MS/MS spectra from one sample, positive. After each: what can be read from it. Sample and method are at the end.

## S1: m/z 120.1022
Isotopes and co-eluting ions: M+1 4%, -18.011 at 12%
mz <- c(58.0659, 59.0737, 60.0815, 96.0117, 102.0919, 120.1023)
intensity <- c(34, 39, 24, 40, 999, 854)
The ion is C5H14NO2+. Class: Organonitrogen compounds. Estimated probability 1.00. tR 604 s. Energy setting: 30.
Chance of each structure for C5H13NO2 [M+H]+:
  1-hydroxy-2-(trimethylazaniumyl)ethanolate, C[N+](C)(C)CC([O-])O: 47%
  other: 53%
Peaks:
  102.0919: C5H12NO+ loss of H2O
  120.1023: C5H14NO2+ precursor

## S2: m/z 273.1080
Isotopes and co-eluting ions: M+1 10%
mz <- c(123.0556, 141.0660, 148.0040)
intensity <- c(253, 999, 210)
The ion is C11H17N2O6+. Estimated probability 0.98. tR 604 s. Energy setting: 30.
Peaks:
  123.0556: C6H7N2O+
  141.0660: C6H9N2O2+

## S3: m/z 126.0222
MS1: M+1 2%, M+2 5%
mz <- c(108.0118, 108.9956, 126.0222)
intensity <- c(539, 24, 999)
The ion is C2H8NO3S+. Possibly formed in the source. Estimated probability 0.97. tR 604 s. Energy setting: 30.
Peaks:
  108.0118: C2H6NO2S+ loss of H2O
  108.9956: C2H5O3S+ loss of NH3
  126.0222: C2H8NO3S+ precursor

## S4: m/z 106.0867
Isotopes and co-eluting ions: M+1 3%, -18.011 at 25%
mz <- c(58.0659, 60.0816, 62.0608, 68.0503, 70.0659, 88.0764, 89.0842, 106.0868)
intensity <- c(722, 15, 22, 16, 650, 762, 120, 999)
Likely formula C4H11NO2 ([M+H]+, ion C4H12NO2+). Estimated probability 0.99. tR 604 s. Energy setting: 30.
Chance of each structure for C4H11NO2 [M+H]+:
  Diethanolamine, OCCNCCO: 39%
  other: 61%
Peaks:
  58.0659: C3H8N+ loss of CH4O2
  70.0659: C4H8N+ loss of 2 H2O
  88.0764: C4H10NO+ loss of H2O
  106.0868: C4H12NO2+ precursor

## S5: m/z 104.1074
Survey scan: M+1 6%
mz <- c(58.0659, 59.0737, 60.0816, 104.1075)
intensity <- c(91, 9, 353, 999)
C5H14NO, seen as [M]+; assigned to Choline, C[N+](C)(C)CCO. Class: Organonitrogen compounds. Estimated probability 0.93. tR 607 s. Energy setting: 30.
Chance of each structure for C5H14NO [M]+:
  Choline, C[N+](C)(C)CCO: 93%
  other: 7%
Peaks:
  58.0659: C3H8N+ dimethyliminium
  60.0816: C3H10N+ protonated trimethylamine
  104.1075: C5H14NO+ precursor

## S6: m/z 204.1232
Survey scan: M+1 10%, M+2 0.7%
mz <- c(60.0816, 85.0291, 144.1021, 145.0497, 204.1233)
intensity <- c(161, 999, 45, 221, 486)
The ion is C9H18NO4+. Class: Carboxylic acids and derivatives. Estimated probability 1.00. tR 607 s. Energy setting: 30.
Peaks:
  60.0816: C3H10N+
  85.0291: C4H5O2+
  144.1021: C7H14NO2+ loss of C2H4O2
  145.0497: C6H9O4+ loss of C3H9N
  204.1233: C9H18NO4+ precursor

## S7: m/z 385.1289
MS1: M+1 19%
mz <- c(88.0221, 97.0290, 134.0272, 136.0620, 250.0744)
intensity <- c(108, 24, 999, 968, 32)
Putatively S-adenosylhomocysteine (C14H20N6O5S, [M+H]+): Nc1ncnc2c1ncn2C1OC(CSCCC(N)C(=O)O)C(O)C1O. tR 609 s. Energy setting: 30.
Peaks:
  88.0221: C3H6NS+
  97.0290: C5H5O2+
  134.0272: C4H8NO2S+
  136.0620: C5H6N5+ protonated adenine
  250.0744: C9H16NO5S+

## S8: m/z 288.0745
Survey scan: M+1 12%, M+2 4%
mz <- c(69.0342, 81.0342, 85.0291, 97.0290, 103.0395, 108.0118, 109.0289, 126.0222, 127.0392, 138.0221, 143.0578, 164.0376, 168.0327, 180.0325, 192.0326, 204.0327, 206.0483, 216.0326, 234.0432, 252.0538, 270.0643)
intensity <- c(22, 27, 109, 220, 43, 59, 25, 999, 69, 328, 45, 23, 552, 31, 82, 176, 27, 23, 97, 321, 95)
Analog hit: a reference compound | O=S(=O)(O)CCNCC(O)C(O)C(O)CO | [M+H]+ | delta +27.9949 | +CO. (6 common, 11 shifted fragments) So [M+H]+ of C8H17NO8S. The formula is firmer than the structure. tR 609 s. Energy setting: 30.
Peaks:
  69.0342: C4H5O+
  81.0342: C5H5O+
  97.0290: C5H5O2+
  108.0118: C2H6NO2S+
  109.0289: C6H5O2+
  126.0222: C2H8NO3S+
  127.0392: C6H7O3+
  138.0221: C3H8NO3S+
  164.0376: C5H10NO3S+
  168.0327: C4H10NO4S+
  180.0325: C5H10NO4S+
  192.0326: C6H10NO4S+ loss of C2H8O4
  204.0327: C7H10NO4S+ loss of CH8O4
  206.0483: C7H12NO4S+ loss of CH6O4
  216.0326: C8H10NO4S+ loss of H8O4
  234.0432: C8H12NO5S+ loss of 3 H2O
  252.0538: C8H14NO6S+ loss of 2 H2O
  270.0643: C8H16NO7S+ loss of H2O

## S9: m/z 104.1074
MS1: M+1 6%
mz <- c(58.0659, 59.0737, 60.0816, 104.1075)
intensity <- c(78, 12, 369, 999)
C5H14NO, seen as [M]+; assigned to Choline, C[N+](C)(C)CCO. Class: Organonitrogen compounds. Estimated probability 0.93. tR 611 s. Energy setting: 30.
Chance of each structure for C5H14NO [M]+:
  Choline, C[N+](C)(C)CCO: 93%
  other: 7%
Peaks:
  58.0659: C3H8N+ dimethyliminium
  60.0816: C3H10N+ protonated trimethylamine
  104.1075: C5H14NO+ precursor

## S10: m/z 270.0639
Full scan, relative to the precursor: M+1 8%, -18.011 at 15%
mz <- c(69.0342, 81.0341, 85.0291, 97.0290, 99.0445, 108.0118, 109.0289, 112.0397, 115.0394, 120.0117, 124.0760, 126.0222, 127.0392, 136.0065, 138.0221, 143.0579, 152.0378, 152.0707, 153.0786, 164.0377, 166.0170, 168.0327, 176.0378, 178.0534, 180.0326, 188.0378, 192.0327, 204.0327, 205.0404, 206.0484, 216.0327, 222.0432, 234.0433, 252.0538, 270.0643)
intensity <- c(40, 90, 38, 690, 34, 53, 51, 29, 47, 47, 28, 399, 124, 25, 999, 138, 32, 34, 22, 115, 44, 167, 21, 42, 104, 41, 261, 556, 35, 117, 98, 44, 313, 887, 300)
The ion is C8H16NO7S+. Class: Organic sulfonic acids and derivatives. Estimated probability 1.00. tR 611 s. Energy setting: 30.
Peaks:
  81.0341: C5H5O+
  97.0290: C5H5O2+
  108.0118: C2H6NO2S+
  109.0289: C6H5O2+
  115.0394: C5H7O3+
  120.0117: C3H6NO2S+
  126.0222: C2H8NO3S+
  127.0392: C6H7O3+
  138.0221: C3H8NO3S+
  164.0377: C5H10NO3S+
  166.0170: C4H8NO4S+
  168.0327: C4H10NO4S+
  178.0534: C6H12NO3S+ loss of C2H4O4
  180.0326: C5H10NO4S+ loss of C3H6O3
  188.0378: C7H10NO3S+ loss of CH6O4
  192.0327: C6H10NO4S+ loss of C2H6O3
  204.0327: C7H10NO4S+ loss of CH6O3
  206.0484: C7H12NO4S+ loss of CH2O2 + H2O
  216.0327: C8H10NO4S+ loss of 3 H2O
  222.0432: C7H12NO5S+ loss of CH4O2
  234.0433: C8H12NO5S+ loss of 2 H2O
  252.0538: C8H14NO6S+ loss of H2O
  270.0643: C8H16NO7S+ precursor

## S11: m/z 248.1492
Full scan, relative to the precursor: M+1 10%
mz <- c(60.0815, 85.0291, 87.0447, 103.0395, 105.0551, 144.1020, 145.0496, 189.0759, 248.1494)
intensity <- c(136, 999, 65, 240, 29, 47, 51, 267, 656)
C11H21NO5, seen as [M+H]+: CAR 4:0;O. The places of the oxygens and of any double bond are not determined. tR 612 s. Energy setting: 30.
Peaks:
  60.0815: C3H10N+
  85.0291: C4H5O2+
  103.0395: C4H7O3+
  144.1020: C7H14NO2+
  189.0759: C8H13O5+ loss of C3H9N
  248.1494: C11H22NO5+ precursor

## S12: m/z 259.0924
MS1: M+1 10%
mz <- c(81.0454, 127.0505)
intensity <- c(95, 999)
Likely formula C10H14N2O6 ([M+H]+, ion C10H15N2O6+). Estimated probability 0.97. tR 612 s. Energy setting: 30.
Chance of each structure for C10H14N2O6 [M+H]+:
  Imidazoleacetic acid riboside, O=C(O)Cc1cn(C2OC(CO)C(O)C2O)cn1: 45%
  other: 55%
Peaks:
  81.0454: C4H5N2+
  127.0505: C5H7N2O2+

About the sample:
Organism or sample type: Mus musculus
Mass spectrometer: Thermo Q Exactive HF-X Orbitrap
Treatment: fed (control)
Material: Liver
Genotype: wild type
Extract: acetonitrile/methanol/water 4/4/2
Method: HILIC positive mode
This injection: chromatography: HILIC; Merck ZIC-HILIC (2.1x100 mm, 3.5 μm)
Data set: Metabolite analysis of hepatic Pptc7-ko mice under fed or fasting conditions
